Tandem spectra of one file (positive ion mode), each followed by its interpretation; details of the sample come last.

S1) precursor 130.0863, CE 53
above 50% of base peak: 84.0809 [C5H10N+ loss of CH2O2]
15-50%: 70.0653 [C4H8N+ loss of C2H4O2] 71.0129 [C3H3O2+ loss of C3H9N] 88.0394 [C3H6NO2+ loss of C3H6] 130.0864 [C6H12NO2+ (precursor)]
4-15%: 56.0499 [C3H6N+ loss of C3H6O2] 57.0702 [C4H9+ loss of C2H3NO2] 74.0966 [C4H12N+ loss of C2O2]
below 4%: 67.0543 83.0493 87.0040 89.0788
Interpretation: Composition C6H12NO2+; not identified further. Class: Carboxylic acids and derivatives. Possibly formed in the source. Retention 18.4 min.

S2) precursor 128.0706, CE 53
above 50% of base peak: 82.0653 [C5H8N+ loss of CH2O2]
15-50%: 55.0546 [C4H7+ loss of C2H3NO2] 128.0707 [C6H10NO2+ (precursor)]
4-15%: 86.0599 [C4H8NO+ loss of C2H2O] 100.0760 [C5H10NO+ loss of CO]
below 4%: 67.0416 68.0410 113.0492 114.0447
Interpretation: Composition C6H10NO2+; not identified further. Retention 18.4 min.
Chance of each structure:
  O=C(O)C1=NCCCC1 as [M+H]+ (0.31)
  Isoguvacine, O=C(O)C1=CCNCC1 as [M+H]+ (0.07)
  O=C(O)C1CCC(O)CN1 as [M+H-H2O]+ (0.04)
  4-Methylene-proline, C=C1CNC(C(=O)O)C1 as [M+H]+ (0.04)
  none of these (0.54)

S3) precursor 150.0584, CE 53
above 50% of base peak: 56.0498 [C3H6N+ loss of C2H6O2S] 61.0110 [C2H5S+ loss of C3H7NO2] 104.0529 [C4H10NS+ loss of CH2O2]
15-50%: 102.0552 [C4H8NO2+ loss of CH4S] 133.0321 [C5H9O2S+ loss of NH3]
4-15%: 52.0115 66.8816 87.0262 [C4H7S+ loss of CH5NO2] 141.0899
Interpretation: Putatively Methionine (C5H11NO2S, [M+H]+): CSCCC(N)C(=O)O Stereochemistry is not determined. Belongs to Organic acids and derivatives > Carboxylic acids and derivatives. Retention 18.4 min.

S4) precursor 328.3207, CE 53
above 50% of base peak: 72.0809 [C4H10N+] 328.3217 [C20H42NO2+ (precursor)]
15-50%: 57.0702 [C4H9+] 70.0653 [C4H8N+] 90.0914 [C4H12NO+] 92.0011 283.2633 [C18H35O2+ loss of C2H7N]
4-15%: 62.0684 70.9958 92.0060 157.8732
Interpretation: Likely formula C20H41NO2 ([M+H]+, ion C20H42NO2+). Class: Fatty Acyls. Retention 18.4 min.
Chance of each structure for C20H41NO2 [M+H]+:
  2-(dimethylamino)ethyl hexadecanoate, CCCCCCCCCCCCCCCC(=O)OCCN(C)C (0.16)
  1-(dimethylamino)ethyl hexadecanoate, CCCCCCCCCCCCCCCC(=O)OC(C)N(C)C (0.09)
  none of these (0.75)

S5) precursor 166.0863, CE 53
above 50% of base peak: 120.0810 [C8H10N+ phenylalanine immonium]
15-50%: 103.0543 [C8H7+ loss of CH5NO2]
4-15%: 79.0543 [C6H7+ (piece *c1ccccc1)] 91.0545 [C7H7+ benzyl/tropylium] 93.0700 [C7H9+ (piece *Cc1ccccc1)] 95.0493 [C6H7O+ loss of C3H5NO] 105.0449
below 4%: 121.0649 131.0496 166.0865 [C9H12NO2+ (precursor)]
Interpretation: Putatively Phenylalanine (C9H11NO2, [M+H]+): c1ccccc1CC(N)C(=O)O No standard was run, so an isomer is possible. Retention 18.4 min.

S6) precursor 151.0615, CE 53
above 50% of base peak: 151.0617 [C6H7N4O+ (precursor)]
4-15%: 55.0294 [C2H3N2+ loss of C4H4N2O] 82.0399 [C3H4N3+ loss of C3H3NO] 94.0402 [C4H4N3+ loss of C2H3NO] 110.0351 [C4H4N3O+ loss of C2H3N] 124.0505 [C5H6N3O+ loss of HCN] 133.0510 [C6H5N4+ loss of H2O]
below 4%: 67.0292 [C3H3N2+ loss of C3H4N2O] 79.0293 [C4H3N2+ loss of C2H4N2O] 106.0398 [C5H4N3+ loss of CH3NO]
Interpretation: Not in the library, but it fragments like Hypoxanthine (O=c1[nH]cnc2[nH]cnc12) offset by +14.0157 = +CH2. That gives C6H6N4O ([M+H]+). Most simply one more CH2 (methylated form or homolog), position undetermined. The formula is firmer than the structure. Retention 18.5 min.

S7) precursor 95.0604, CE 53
above 50% of base peak: 54.0343 [C3H4N+ loss of C2H3N]
below 4%: 53.9978 55.0420 95.0606 [C5H7N2+ (precursor)]
Interpretation: Composition C5H7N2+; not identified further. Retention 18.2 min.

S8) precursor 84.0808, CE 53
above 50% of base peak: 84.0809 [C5H10N+ (precursor)]
15-50%: 56.0499 [C3H6N+ loss of C2H4]
below 4%: 50.9267 55.0546 [C4H7+ loss of CH3N] 78.0005
Interpretation: Composition C5H10N+; not identified further. Possibly formed in the source. Retention 18.4 min.

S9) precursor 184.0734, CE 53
above 50% of base peak: 86.0965 [C5H12N+ loss of H3PO4] 98.9843 [H4O4P+ loss of C5H11N] 184.0738 [C5H15NO4P+ (precursor)]
15-50%: 71.0730 125.0001 [C2H6O4P+ loss of C3H9N]
4-15%: 56.0499 [C3H6N+] 58.0655 [C3H8N+] 60.0810 [C3H10N+] 92.0000 104.1071 [C5H14NO+ loss of HPO3]
Interpretation: Composition C5H15NO4P+; not identified further. Retention 18.2 min.

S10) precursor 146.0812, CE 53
above 50% of base peak: 72.0809 [C4H10N+ loss of C2H2O3]
15-50%: 58.0656 [C3H8N+ loss of C3H4O3] 62.9295 84.0811 [C5H10N+ loss of CH2O3] 105.0702 146.0818 [C6H12NO3+ (precursor)]
4-15%: 51.9382 56.0500 [C3H6N+ loss of C3H6O3] 64.0161 74.0605 [C3H8NO+ loss of C3H4O2] 81.0335 [C5H5O+ loss of CH7NO2] 82.0657 [C5H8N+ loss of CH2O2 + H2O] 83.0490 [C5H7O+ loss of CH5NO2] 100.0760 [C5H10NO+ loss of CH2O2] 110.0603 [C6H8NO+ loss of 2 H2O] 112.1122 121.9664 128.0719
Interpretation: Composition C6H12NO3+; not identified further. Retention 18.4 min.

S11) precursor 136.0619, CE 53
above 50% of base peak: 136.0620 [C5H6N5+ (precursor)]
15-50%: 119.0353 [C5H3N4+ loss of NH3]
4-15%: 91.0543 92.0243 [C4H2N3+ loss of CH4N2]
below 4%: 92.0011 94.0399 [C4H4N3+ loss of CH2N2] 104.8792
Interpretation: Composition C5H6N5+; not identified further. Class: Imidazopyrimidines. Retention 18.3 min.

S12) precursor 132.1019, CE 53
above 50% of base peak: 86.0965 [C5H12N+ loss of CH2O2]
4-15%: 69.0701 [C5H9+ loss of CH5NO2] 90.0550 [C3H8NO2+ loss of C3H6]
below 4%: 53.0026 132.1020 [C6H14NO2+ (precursor)]
Interpretation: Likely formula C6H13NO2 ([M+H]+, ion C6H14NO2+). Retention 18.2 min.
Chance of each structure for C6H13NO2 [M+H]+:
  2-(propylamino)propanoic acid, CCCNC(C)C(=O)O (0.10)
  Leucine, CC(C)CC(N)C(=O)O (0.09)
  none of these (0.81)

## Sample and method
Species: Mus musculus
Acquired on: Thermo Q Exactive Orbitrap
Preparation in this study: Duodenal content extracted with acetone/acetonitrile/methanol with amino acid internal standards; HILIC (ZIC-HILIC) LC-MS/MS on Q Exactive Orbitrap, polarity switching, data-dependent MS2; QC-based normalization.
Material: duodenum intestinal content
Sample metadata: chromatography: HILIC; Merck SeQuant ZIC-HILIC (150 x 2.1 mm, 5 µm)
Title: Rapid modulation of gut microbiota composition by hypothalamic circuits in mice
